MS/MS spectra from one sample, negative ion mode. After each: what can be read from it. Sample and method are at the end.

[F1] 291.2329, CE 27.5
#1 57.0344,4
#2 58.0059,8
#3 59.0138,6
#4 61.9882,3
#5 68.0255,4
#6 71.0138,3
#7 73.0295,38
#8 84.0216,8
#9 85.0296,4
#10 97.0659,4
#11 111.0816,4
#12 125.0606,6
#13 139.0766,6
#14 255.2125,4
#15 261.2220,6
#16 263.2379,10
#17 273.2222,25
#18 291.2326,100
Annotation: Ion C19H31O2-, likely [M-H]- of C19H32O2; structure open.
Peaks:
  57.0344 C3H5O-
  59.0138 C2H3O2-
  71.0138 C3H3O2-
  73.0295 C3H5O2-
  85.0296 C4H5O2-
  97.0659 C6H9O-
  111.0816 C7H11O-
  125.0606 C7H9O2-
  139.0766 C8H11O2-
  255.2125 C19H27-
  261.2220 C18H29O-
  263.2379 C18H31O-
  273.2222 C19H29O-
  291.2326 precursor

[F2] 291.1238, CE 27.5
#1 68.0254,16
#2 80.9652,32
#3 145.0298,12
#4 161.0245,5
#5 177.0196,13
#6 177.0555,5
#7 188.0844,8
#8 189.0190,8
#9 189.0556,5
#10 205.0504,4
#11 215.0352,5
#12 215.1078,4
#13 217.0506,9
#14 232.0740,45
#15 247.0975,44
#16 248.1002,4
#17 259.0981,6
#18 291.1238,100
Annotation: Ion C16H19O5-, likely [M-H]- of C16H20O5; structure open.
Peaks:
  145.0298 C9H5O2-
  161.0245 C9H5O3-
  177.0196 C9H5O4-
  177.0555 C10H9O3-
  188.0844 C12H12O2-•
  189.0556 C11H9O3-
  205.0504 C11H9O4-
  215.1078 C14H15O2-
  217.0506 C12H9O4-
  232.0740 C13H12O4-•
  247.0975 C14H15O4-
  259.0981 C15H15O4-
  291.1238 precursor

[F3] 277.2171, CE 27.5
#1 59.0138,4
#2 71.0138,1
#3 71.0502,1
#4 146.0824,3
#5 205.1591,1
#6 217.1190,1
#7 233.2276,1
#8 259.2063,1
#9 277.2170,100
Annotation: The ion is C18H29O2-. Likely class: Fatty Acyls.
Peaks:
  59.0138 C2H3O2-
  71.0138 C3H3O2-
  71.0502 C4H7O-
  205.1591 C14H21O-
  233.2276 C17H29-
  259.2063 C18H27O-
  277.2170 precursor

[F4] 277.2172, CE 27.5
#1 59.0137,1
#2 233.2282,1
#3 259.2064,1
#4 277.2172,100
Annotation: The ion is C18H29O2-.
Peaks:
  59.0137 C2H3O2-
  233.2282 C17H29-
  259.2064 C18H27O-
  277.2172 precursor

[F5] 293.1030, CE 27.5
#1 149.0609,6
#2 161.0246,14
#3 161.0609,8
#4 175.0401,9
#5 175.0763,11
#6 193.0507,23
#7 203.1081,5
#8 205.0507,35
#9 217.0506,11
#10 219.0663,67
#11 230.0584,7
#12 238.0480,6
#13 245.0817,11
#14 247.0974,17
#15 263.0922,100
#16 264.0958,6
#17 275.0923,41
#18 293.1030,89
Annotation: The ion is C15H17O6-.
Peaks:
  149.0609 C9H9O2-
  161.0246 C9H5O3-
  161.0609 C10H9O2-
  175.0401 C10H7O3-
  175.0763 C11H11O2-
  193.0507 C10H9O4-
  203.1081 C13H15O2-
  205.0507 C11H9O4-
  217.0506 C12H9O4-
  219.0663 C12H11O4-
  245.0817 C14H13O4-
  247.0974 C14H15O4-
  263.0922 C14H15O5-
  275.0923 C15H15O5-
  293.1030 precursor

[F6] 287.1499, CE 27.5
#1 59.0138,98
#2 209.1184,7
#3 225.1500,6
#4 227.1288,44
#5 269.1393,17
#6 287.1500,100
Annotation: The ion is C14H23O6-.
Peaks:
  59.0138 C2H3O2-
  209.1184 C12H17O3-
  225.1500 C13H21O3-
  227.1288 C12H19O4-
  269.1393 C14H21O5-
  287.1500 precursor

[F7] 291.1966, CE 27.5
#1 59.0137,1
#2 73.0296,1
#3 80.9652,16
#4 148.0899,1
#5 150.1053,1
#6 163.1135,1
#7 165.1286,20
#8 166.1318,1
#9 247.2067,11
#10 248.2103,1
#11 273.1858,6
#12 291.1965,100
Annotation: Ion C18H27O3-, likely [M-H]- of C18H28O3; structure open.
Peaks:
  59.0137 C2H3O2-
  73.0296 C3H5O2-
  163.1135 C11H15O-
  165.1286 C11H17O-
  247.2067 C17H27O-
  273.1858 C18H25O2-
  291.1965 precursor
Structure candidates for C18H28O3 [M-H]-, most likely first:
  8-[3-oxo-2-[(E)-pent-2-enyl]cyclopenten-1-yl]octanoic acid, CCC=CCC1=C(CCCCCCCC(=O)O)CCC1=O (0.28)
  10-OPDA, CCC=CCC1C=CC(=O)C1CCCCCCCC(=O)O (0.12)
  CCCCC=CC1CCC(=O)C1CC=CCCCC(=O)O (0.04)
  none of these (0.56)

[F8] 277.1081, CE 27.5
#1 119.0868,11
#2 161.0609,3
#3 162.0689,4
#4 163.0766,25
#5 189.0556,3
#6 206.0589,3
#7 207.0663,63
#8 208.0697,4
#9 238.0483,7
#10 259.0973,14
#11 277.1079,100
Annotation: The ion is C15H17O5-.
Peaks:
  119.0868 C9H11-
  161.0609 C10H9O2-
  163.0766 C10H11O2-
  189.0556 C11H9O3-
  207.0663 C11H11O4-
  259.0973 C15H15O4-
  277.1079 precursor

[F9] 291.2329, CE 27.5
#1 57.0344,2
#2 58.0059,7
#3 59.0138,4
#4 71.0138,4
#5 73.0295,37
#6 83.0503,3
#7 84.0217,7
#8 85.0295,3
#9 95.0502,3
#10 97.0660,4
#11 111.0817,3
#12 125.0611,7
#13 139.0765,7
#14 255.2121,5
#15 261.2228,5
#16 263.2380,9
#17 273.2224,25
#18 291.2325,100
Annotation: Ion C19H31O2-, likely [M-H]- of C19H32O2; structure open.
Peaks:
  57.0344 C3H5O-
  59.0138 C2H3O2-
  71.0138 C3H3O2-
  73.0295 C3H5O2-
  83.0503 C5H7O-
  85.0295 C4H5O2-
  95.0502 C6H7O-
  97.0660 C6H9O-
  111.0817 C7H11O-
  125.0611 C7H9O2-
  139.0765 C8H11O2-
  255.2121 C19H27-
  261.2228 C18H29O-
  263.2380 C18H31O-
  273.2224 C19H29O-
  291.2325 precursor

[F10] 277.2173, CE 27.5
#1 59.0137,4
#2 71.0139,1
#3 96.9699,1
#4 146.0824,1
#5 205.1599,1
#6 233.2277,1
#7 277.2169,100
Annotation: The ion is C18H29O2-.
Peaks:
  59.0137 C2H3O2-
  71.0139 C3H3O2-
  205.1599 C14H21O-
  233.2277 C17H29-
  277.2169 precursor

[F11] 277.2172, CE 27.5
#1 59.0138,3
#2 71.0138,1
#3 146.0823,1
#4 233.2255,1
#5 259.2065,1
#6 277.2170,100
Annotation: The ion is C18H29O2-.
Peaks:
  59.0138 C2H3O2-
  71.0138 C3H3O2-
  259.2065 C18H27O-
  277.2170 precursor

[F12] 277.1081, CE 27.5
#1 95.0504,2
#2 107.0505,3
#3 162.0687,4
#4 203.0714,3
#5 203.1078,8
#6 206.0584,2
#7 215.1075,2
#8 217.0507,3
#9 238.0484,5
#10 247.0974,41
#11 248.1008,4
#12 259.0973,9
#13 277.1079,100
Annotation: The ion is C15H17O5-.
Peaks:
  95.0504 C6H7O-
  107.0505 C7H7O-
  203.0714 C12H11O3-
  203.1078 C13H15O2-
  215.1075 C14H15O2-
  217.0507 C12H9O4-
  247.0974 C14H15O4-
  259.0973 C15H15O4-
  277.1079 precursor

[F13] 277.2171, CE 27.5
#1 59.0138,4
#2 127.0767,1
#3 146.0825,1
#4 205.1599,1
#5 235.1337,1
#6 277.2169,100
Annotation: The ion is C18H29O2-.
Peaks:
  59.0138 C2H3O2-
  127.0767 C7H11O2-
  205.1599 C14H21O-
  277.2169 precursor

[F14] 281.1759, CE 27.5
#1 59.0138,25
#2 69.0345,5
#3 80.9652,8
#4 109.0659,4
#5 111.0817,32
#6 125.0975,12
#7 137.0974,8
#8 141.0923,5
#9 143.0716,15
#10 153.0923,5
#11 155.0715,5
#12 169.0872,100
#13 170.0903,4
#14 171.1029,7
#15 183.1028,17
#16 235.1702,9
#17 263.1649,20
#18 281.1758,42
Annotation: The ion is C16H25O4-.
Peaks:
  59.0138 C2H3O2-
  69.0345 C4H5O-
  109.0659 C7H9O-
  111.0817 C7H11O-
  125.0975 C8H13O-
  137.0974 C9H13O-
  141.0923 C8H13O2-
  143.0716 C7H11O3-
  153.0923 C9H13O2-
  155.0715 C8H11O3-
  169.0872 C9H13O3-
  171.1029 C9H15O3-
  183.1028 C10H15O3-
  235.1702 C15H23O2-
  263.1649 C16H23O3-
  281.1758 precursor

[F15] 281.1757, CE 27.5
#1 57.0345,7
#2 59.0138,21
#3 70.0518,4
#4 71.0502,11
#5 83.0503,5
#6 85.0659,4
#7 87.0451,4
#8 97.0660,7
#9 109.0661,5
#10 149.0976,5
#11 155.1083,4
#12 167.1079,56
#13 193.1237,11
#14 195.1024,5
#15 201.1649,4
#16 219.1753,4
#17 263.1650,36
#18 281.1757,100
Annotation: The ion is C16H25O4-.
Peaks:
  57.0345 C3H5O-
  59.0138 C2H3O2-
  71.0502 C4H7O-
  83.0503 C5H7O-
  85.0659 C5H9O-
  87.0451 C4H7O2-
  97.0660 C6H9O-
  109.0661 C7H9O-
  149.0976 C10H13O-
  155.1083 C9H15O2-
  167.1079 C10H15O2-
  193.1237 C12H17O2-
  195.1024 C11H15O3-
  201.1649 C15H21-
  219.1753 C15H23O-
  263.1650 C16H23O3-
  281.1757 precursor

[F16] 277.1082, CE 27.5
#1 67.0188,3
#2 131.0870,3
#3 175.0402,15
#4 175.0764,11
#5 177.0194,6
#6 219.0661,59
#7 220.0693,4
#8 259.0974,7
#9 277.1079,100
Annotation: The ion is C15H17O5-.
Peaks:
  67.0188 C4H3O-
  131.0870 C10H11-
  175.0402 C10H7O3-
  175.0764 C11H11O2-
  177.0194 C9H5O4-
  219.0661 C12H11O4-
  259.0974 C15H15O4-
  277.1079 precursor

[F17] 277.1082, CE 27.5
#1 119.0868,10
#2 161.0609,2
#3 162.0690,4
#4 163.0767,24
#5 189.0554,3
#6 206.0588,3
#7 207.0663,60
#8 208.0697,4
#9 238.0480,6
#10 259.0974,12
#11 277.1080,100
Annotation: The ion is C15H17O5-.
Peaks:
  119.0868 C9H11-
  161.0609 C10H9O2-
  163.0767 C10H11O2-
  189.0554 C11H9O3-
  207.0663 C11H11O4-
  259.0974 C15H15O4-
  277.1080 precursor

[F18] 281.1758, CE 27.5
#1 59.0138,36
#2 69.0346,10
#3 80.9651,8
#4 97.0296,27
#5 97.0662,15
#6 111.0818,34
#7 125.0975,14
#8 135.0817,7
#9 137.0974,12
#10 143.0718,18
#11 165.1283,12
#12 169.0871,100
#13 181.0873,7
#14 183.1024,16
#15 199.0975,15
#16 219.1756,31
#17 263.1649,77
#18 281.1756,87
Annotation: The ion is C16H25O4-.
Peaks:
  59.0138 C2H3O2-
  69.0346 C4H5O-
  97.0296 C5H5O2-
  97.0662 C6H9O-
  111.0818 C7H11O-
  125.0975 C8H13O-
  135.0817 C9H11O-
  137.0974 C9H13O-
  143.0718 C7H11O3-
  165.1283 C11H17O-
  169.0871 C9H13O3-
  181.0873 C10H13O3-
  183.1024 C10H15O3-
  199.0975 C10H15O4-
  219.1756 C15H23O-
  263.1649 C16H23O3-
  281.1756 precursor

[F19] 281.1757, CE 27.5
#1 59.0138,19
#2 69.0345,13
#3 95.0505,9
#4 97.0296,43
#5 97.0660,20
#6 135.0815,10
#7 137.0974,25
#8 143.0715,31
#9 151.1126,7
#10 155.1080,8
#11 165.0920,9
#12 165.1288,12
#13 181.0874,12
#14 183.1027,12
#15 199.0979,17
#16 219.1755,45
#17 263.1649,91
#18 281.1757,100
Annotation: The ion is C16H25O4-.
Peaks:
  59.0138 C2H3O2-
  69.0345 C4H5O-
  95.0505 C6H7O-
  97.0296 C5H5O2-
  97.0660 C6H9O-
  135.0815 C9H11O-
  137.0974 C9H13O-
  143.0715 C7H11O3-
  151.1126 C10H15O-
  155.1080 C9H15O2-
  165.0920 C10H13O2-
  165.1288 C11H17O-
  181.0874 C10H13O3-
  183.1027 C10H15O3-
  199.0979 C10H15O4-
  219.1755 C15H23O-
  263.1649 C16H23O3-
  281.1757 precursor

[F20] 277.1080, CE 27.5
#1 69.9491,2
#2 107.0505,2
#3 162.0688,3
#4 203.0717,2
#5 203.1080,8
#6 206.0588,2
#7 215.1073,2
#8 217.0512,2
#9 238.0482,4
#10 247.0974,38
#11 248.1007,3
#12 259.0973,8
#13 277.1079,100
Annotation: The ion is C15H17O5-.
Peaks:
  107.0505 C7H7O-
  203.0717 C12H11O3-
  203.1080 C13H15O2-
  215.1073 C14H15O2-
  217.0512 C12H9O4-
  247.0974 C14H15O4-
  259.0973 C15H15O4-
  277.1079 precursor

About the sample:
Organism listed for the study: Coriandrum sativum
MS platform: Q Exactive
Project: Reference metabolome of Coriandrum sativum, several tissues, redundant spectra removed
